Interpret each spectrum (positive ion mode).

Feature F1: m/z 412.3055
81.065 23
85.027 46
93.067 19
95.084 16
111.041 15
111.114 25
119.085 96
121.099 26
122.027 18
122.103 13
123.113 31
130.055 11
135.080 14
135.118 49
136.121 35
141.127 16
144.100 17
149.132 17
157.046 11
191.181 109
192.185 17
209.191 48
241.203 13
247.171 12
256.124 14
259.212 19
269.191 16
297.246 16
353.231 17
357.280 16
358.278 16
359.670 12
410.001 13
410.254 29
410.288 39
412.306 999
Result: [M+H]+ of CAR 16:2;O, C23H41NO5 (rule-based lipid annotation). Observed at 388 s.
Peaks:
119.085 = C9H11+
135.080 = C9H11O+
141.127 = C9H17O+
149.132 = C11H17+
209.191 = C14H25O+
297.246 = C21H31N+•
353.231 = C20H33O5+ (C3H9N lost)
412.306 = C23H42NO5+ precursor

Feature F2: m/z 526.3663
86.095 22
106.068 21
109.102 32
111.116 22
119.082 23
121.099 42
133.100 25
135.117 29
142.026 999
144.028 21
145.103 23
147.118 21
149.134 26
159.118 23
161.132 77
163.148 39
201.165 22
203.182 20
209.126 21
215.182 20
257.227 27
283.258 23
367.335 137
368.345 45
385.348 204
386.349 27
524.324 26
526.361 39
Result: No confident match or formula. Observed at 392 s.

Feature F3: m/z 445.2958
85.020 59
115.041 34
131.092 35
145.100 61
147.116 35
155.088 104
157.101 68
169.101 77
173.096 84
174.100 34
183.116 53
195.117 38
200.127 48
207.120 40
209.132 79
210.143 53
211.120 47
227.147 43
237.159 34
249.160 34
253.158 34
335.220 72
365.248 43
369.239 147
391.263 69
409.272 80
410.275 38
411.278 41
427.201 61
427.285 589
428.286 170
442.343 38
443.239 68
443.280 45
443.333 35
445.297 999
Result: Composition C27H41O5+; not identified further. Estimated probability 0.94. Observed at 361 s.
Peaks:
145.100 = C11H13+
147.116 = C11H15+
157.101 = C12H13+
169.101 = C13H13+
173.096 = C12H13O+
183.116 = C14H15+
195.117 = C15H15+
209.132 = C16H17+
253.158 = C18H21O+
335.220 = C20H31O4+
365.248 = C25H33O2+ (C2H8O3 lost)
391.263 = C27H35O2+ (3 H2O lost)
409.272 = C27H37O3+ (2 H2O lost)
427.285 = C27H39O4+ (H2O lost)
445.297 = C27H41O5+ precursor

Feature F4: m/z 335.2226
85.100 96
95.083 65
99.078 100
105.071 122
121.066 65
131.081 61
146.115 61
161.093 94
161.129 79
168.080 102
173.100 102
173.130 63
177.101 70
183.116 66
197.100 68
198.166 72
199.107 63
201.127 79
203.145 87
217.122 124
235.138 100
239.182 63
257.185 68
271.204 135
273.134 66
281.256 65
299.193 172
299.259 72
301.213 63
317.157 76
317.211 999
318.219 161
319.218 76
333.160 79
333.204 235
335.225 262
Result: Composition C20H31O4+; not identified further. Estimated probability 1.00. Observed at 359 s.
Peaks:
85.100 = C6H13+
183.116 = C14H15+
201.127 = C14H17O+
217.122 = C14H17O2+
271.204 = C19H27O+ (CH2O2 + H2O lost)
317.211 = C20H29O3+ (H2O lost)
318.219 = C20H30O3+•

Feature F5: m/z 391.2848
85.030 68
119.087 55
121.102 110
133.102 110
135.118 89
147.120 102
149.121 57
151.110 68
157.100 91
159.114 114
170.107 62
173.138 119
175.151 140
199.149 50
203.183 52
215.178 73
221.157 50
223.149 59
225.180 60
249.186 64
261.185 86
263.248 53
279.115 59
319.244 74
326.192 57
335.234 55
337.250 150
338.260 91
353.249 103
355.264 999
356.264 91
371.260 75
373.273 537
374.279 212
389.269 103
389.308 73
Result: Composition C24H39O4+; not identified further. Likely class: Steroids and steroid derivatives. Estimated probability 1.00. Observed at 377 s.
Peaks:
157.100 = C12H13+
199.149 = C15H19+
215.178 = C16H23+
261.185 = C17H25O2+
337.250 = C24H33O+ (3 H2O lost)
355.264 = C24H35O2+ (2 H2O lost)
373.273 = C24H37O3+ (H2O lost)
374.279 = C24H38O3+•

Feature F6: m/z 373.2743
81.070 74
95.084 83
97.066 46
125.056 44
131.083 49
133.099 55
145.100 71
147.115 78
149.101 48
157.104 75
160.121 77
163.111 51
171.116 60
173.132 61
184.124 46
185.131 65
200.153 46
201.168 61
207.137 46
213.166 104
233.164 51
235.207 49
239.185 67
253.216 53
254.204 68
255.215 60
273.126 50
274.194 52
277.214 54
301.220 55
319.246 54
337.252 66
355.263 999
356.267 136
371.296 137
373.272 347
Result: Composition C24H37O3+; not identified further. Likely class: Steroids and steroid derivatives. Estimated probability 1.00. Observed at 392 s.
Peaks:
81.070 = C6H9+
97.066 = C6H9O+
163.111 = C11H15O+
171.116 = C13H15+
173.132 = C13H17+
207.137 = C13H19O2+
235.207 = C16H27O+
253.216 = C16H29O2+
337.252 = C24H33O+ (2 H2O lost)
355.263 = C24H35O2+ (H2O lost)
373.272 = C24H37O3+ precursor

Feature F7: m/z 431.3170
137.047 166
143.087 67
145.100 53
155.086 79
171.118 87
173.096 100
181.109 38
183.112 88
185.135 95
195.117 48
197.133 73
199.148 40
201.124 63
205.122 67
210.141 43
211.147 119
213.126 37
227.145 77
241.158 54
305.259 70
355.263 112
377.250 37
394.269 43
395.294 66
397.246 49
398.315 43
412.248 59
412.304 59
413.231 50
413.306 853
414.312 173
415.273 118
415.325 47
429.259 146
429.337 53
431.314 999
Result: Composition C27H43O4+; not identified further. Estimated probability 0.96. Observed at 365 s.
Peaks:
145.100 = C11H13+
155.086 = C12H11+
173.096 = C12H13O+
195.117 = C15H15+
197.133 = C15H17+
199.148 = C15H19+
205.122 = C13H17O2+
211.147 = C16H19+
213.126 = C15H17O+
241.158 = C17H21O+
355.263 = C24H35O2+ (C3H8O2 lost)
395.294 = C27H39O2+ (2 H2O lost)
413.306 = C27H41O3+ (H2O lost)
414.312 = C27H42O3+•
431.314 = C27H43O4+ precursor

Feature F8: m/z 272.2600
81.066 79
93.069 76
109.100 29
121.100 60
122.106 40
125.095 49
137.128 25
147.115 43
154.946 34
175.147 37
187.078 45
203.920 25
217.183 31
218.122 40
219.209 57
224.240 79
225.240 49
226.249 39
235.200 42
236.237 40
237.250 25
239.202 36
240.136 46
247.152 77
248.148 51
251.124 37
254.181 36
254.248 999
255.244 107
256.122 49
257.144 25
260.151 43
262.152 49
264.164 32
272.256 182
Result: Composition C16H34NO2+; not identified further. Estimated probability 0.91. Observed at 368 s.
Peaks:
93.069 = C7H9+
121.100 = C9H13+
125.095 = C8H13O+
219.209 = C16H27+ (2 H2O + NH3 lost)
236.237 = C16H30N+ (2 H2O lost)
254.248 = C16H32NO+ (H2O lost)
272.256 = C16H34NO2+ precursor

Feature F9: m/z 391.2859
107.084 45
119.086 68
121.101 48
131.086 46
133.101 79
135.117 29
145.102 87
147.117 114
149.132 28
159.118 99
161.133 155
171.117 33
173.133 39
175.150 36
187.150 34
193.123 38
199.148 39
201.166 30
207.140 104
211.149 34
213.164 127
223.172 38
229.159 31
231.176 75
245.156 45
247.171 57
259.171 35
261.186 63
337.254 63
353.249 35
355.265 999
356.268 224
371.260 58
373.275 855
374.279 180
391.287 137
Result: Composition C24H39O4+; not identified further. Likely class: Steroids and steroid derivatives. Estimated probability 1.00. Observed at 341 s.
Peaks:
119.086 = C9H11+
121.101 = C9H13+
131.086 = C10H11+
133.101 = C10H13+
147.117 = C11H15+
161.133 = C12H17+
213.164 = C16H21+
261.186 = C17H25O2+
337.254 = C24H33O+ (3 H2O lost)
355.265 = C24H35O2+ (2 H2O lost)
373.275 = C24H37O3+ (H2O lost)
391.287 = C24H39O4+ precursor

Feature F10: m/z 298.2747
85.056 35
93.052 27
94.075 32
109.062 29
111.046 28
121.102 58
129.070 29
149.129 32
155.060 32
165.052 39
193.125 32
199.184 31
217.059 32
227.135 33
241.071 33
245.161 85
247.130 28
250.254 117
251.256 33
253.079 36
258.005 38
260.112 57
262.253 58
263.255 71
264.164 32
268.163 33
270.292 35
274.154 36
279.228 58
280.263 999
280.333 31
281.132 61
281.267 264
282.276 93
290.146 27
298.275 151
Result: Ion C18H36NO2+, likely [M+H]+ of C18H35NO2; structure open. Estimated probability 0.90. Observed at 389 s.
Peaks:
121.102 = C9H13+
250.254 = C17H32N+ (CH4O2 lost)
262.253 = C18H32N+ (2 H2O lost)
280.263 = C18H34NO+ (H2O lost)
298.275 = C18H36NO2+ precursor

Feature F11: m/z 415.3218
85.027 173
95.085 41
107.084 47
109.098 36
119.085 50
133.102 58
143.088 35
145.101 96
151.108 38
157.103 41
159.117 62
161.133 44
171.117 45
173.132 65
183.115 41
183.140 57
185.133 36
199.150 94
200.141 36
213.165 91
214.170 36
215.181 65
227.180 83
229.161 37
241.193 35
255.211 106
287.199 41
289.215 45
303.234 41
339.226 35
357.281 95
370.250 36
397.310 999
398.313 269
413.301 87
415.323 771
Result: Composition C27H43O3+; not identified further. Likely class: Steroids and steroid derivatives. Estimated probability 1.00. Observed at 353 s.
Peaks:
95.085 = C7H11+
119.085 = C9H11+
133.102 = C10H13+
145.101 = C11H13+
159.117 = C12H15+
161.133 = C12H17+
171.117 = C13H15+
173.132 = C13H17+
227.180 = C17H23+
255.211 = C19H27+
287.199 = C19H27O2+
289.215 = C19H29O2+
397.310 = C27H41O2+ (H2O lost)
415.323 = C27H43O3+ precursor

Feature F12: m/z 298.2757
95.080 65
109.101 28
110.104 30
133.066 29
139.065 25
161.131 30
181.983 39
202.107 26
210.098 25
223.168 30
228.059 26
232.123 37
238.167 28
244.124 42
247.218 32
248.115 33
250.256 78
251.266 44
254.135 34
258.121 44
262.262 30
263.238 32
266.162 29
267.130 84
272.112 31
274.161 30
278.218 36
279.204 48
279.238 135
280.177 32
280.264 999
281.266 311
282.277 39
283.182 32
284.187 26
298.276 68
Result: Composition C18H36NO2+; not identified further. Estimated probability 0.97. Observed at 386 s.
Peaks:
280.264 = C18H34NO+ (H2O lost)
298.276 = C18H36NO2+ precursor

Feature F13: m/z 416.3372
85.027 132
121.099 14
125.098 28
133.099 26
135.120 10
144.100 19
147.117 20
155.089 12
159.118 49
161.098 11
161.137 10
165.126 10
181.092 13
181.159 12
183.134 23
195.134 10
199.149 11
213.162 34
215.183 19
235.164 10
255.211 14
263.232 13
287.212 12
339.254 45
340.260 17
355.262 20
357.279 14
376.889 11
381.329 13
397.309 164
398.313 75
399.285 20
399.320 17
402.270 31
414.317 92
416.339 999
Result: CAR 16:0;O, C23H45NO5, [M+H]+; acylcarnitine by its class-specific fragments. Observed at 351 s.
Peaks:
147.117 = C11H15+
159.118 = C12H15+
165.126 = C11H17O+
181.159 = C12H21O+
213.162 = C16H21+
339.254 = C20H35O4+ (C3H11NO lost)
416.339 = C23H46NO5+ precursor

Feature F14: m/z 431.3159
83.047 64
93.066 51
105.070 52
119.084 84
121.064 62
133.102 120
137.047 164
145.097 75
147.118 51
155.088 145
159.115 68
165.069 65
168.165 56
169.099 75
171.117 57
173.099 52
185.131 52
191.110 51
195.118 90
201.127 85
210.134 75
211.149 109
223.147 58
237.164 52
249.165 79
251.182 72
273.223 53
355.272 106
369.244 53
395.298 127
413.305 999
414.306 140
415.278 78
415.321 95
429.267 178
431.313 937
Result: Composition C27H43O4+; not identified further. Estimated probability 0.92. Observed at 366 s.
Peaks:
105.070 = C8H9+
119.084 = C9H11+
121.064 = C8H9O+
147.118 = C11H15+
165.069 = C13H9+
171.117 = C13H15+
201.127 = C14H17O+
211.149 = C16H19+
223.147 = C17H19+
237.164 = C18H21+
369.244 = C24H33O3+ (C3H10O lost)
413.305 = C27H41O3+ (H2O lost)
431.313 = C27H43O4+ precursor

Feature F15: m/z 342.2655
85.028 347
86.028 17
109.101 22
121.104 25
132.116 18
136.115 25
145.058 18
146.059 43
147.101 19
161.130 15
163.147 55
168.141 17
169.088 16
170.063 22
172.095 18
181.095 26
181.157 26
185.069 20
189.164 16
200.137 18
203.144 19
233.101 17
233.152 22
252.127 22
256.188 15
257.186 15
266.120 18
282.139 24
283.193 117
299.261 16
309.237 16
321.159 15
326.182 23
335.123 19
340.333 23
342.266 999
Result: Composition C19H36NO4+; not identified further. Likely class: Fatty Acyls. Estimated probability 0.96. Observed at 354 s.
Peaks:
85.028 = C4H5O2+
109.101 = C8H13+
146.059 = C9H8NO+
147.101 = C7H15O3+
163.147 = C12H19+
342.266 = C19H36NO4+ precursor

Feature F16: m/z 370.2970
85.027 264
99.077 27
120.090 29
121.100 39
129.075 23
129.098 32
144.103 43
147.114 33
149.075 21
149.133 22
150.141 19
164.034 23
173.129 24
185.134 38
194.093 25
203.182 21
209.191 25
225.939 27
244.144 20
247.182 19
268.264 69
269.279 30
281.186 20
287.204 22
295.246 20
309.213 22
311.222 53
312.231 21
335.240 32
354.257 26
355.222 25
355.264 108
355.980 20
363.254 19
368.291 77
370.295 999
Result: Fragments are those of a acylcarnitine. Mass fits CAR 14:1, C21H39NO4, as [M+H]+. Observed at 396 s.
Peaks:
121.100 = C9H13+
149.133 = C11H17+
209.191 = C14H25O+
268.264 = C17H34NO+
311.222 = C18H31O4+ (C3H9N lost)
370.295 = C21H40NO4+ precursor

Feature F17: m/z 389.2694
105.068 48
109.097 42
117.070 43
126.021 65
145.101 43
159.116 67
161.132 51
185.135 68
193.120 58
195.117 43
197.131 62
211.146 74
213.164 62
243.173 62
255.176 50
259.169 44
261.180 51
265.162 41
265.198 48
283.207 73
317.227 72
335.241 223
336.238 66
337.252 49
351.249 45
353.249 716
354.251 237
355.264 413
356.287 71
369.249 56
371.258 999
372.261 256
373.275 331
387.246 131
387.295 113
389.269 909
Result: Composition C24H37O4+; not identified further. Likely class: Steroids and steroid derivatives. Estimated probability 1.00. Observed at 367 s.
Peaks:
117.070 = C9H9+
145.101 = C11H13+
159.116 = C12H15+
161.132 = C12H17+
195.117 = C15H15+
197.131 = C15H17+
213.164 = C16H21+
243.173 = C17H23O+
259.169 = C17H23O2+
317.227 = C24H29+ (H8O4 lost)
353.249 = C24H33O2+ (2 H2O lost)
371.258 = C24H35O3+ (H2O lost)
389.269 = C24H37O4+ precursor

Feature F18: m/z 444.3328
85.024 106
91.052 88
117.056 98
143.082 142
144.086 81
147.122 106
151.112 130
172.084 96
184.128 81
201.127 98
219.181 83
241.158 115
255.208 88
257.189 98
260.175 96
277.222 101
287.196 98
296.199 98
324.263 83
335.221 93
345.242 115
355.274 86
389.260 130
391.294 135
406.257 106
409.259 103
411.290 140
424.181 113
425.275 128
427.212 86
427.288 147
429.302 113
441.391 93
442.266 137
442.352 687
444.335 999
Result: No confident match or formula. Observed at 365 s.

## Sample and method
Source: Mus musculus
Acquired on: maXis
Sample: method: reverse phase C18, ESI positive, maXis Impact HD; material: feces; strain: C57Bl/6; antibiotics: none; genotype: Iga knockout; extract: ethanol-water (9:1); treatment: high-fat diet; health: obese no IgA; time: 6 months
Study: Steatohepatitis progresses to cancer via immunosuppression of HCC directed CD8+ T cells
